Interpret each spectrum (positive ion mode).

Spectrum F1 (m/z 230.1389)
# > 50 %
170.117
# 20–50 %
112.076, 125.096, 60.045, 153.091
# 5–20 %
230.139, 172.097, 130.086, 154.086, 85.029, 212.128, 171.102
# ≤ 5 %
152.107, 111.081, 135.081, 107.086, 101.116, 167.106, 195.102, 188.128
C11H20NO4+; most likely C11H19NO4 as [M+H]+. No structure assigned. Confidence 0.85. RT 183 s.
Fragment ions: m/z 230.139 precursor; m/z 212.128 C11H18NO3+; m/z 172.097 C8H14NO3+; m/z 171.102 C9H15O3+; m/z 170.117 C9H16NO2+; m/z 154.086 C8H12NO2+; m/z 153.091 C9H13O2+; m/z 152.107 C9H14NO+; m/z 130.086 C6H12NO2+; m/z 125.096 C8H13O+; m/z 112.076 C6H10NO+; m/z 111.081 C7H11O+; m/z 85.029 C4H5O2+; m/z 60.045 C2H6NO+

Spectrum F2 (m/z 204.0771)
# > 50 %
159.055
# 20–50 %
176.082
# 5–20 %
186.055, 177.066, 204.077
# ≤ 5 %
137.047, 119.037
C10H10N3O2+; most likely C10H9N3O2 as [M+H]+. No structure assigned. Confidence 0.74. RT 184 s.
Fragment ions: m/z 204.077 precursor; m/z 177.066 C9H9N2O2+; m/z 176.082 C9H10N3O+; m/z 159.055 C9H7N2O+

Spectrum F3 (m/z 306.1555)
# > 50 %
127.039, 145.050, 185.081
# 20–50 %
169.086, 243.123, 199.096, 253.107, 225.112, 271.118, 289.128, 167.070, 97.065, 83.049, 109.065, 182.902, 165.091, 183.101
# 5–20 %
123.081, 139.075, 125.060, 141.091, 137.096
C13H24NO7+; most likely C13H20O7 as [M+NH4]+. No structure assigned. Confidence 0.94. RT 184 s.
Fragment ions: m/z 289.128 C13H21O7+; m/z 271.118 C13H19O6+; m/z 253.107 C13H17O5+; m/z 243.123 C12H19O5+; m/z 225.112 C12H17O4+; m/z 199.096 C10H15O4+; m/z 185.081 C9H13O4+; m/z 183.101 C10H15O3+; m/z 169.086 C9H13O3+; m/z 167.070 C9H11O3+; m/z 165.091 C10H13O2+; m/z 145.050 C6H9O4+; m/z 141.091 C8H13O2+; m/z 139.075 C8H11O2+; m/z 137.096 C9H13O+; m/z 127.039 C6H7O3+; m/z 125.060 C7H9O2+; m/z 123.081 C8H11O+; m/z 109.065 C7H9O+; m/z 97.065 C6H9O+; m/z 83.049 C5H7O+

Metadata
Organism listed for the study: Cyanobacteria
Instrument: Q Exactive
Preparation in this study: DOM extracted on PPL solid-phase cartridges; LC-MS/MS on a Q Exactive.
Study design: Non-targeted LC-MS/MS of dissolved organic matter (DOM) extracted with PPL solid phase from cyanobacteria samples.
Extract: PPL solid phase extraction
Material: dissolved organic matter PPL extract
Project: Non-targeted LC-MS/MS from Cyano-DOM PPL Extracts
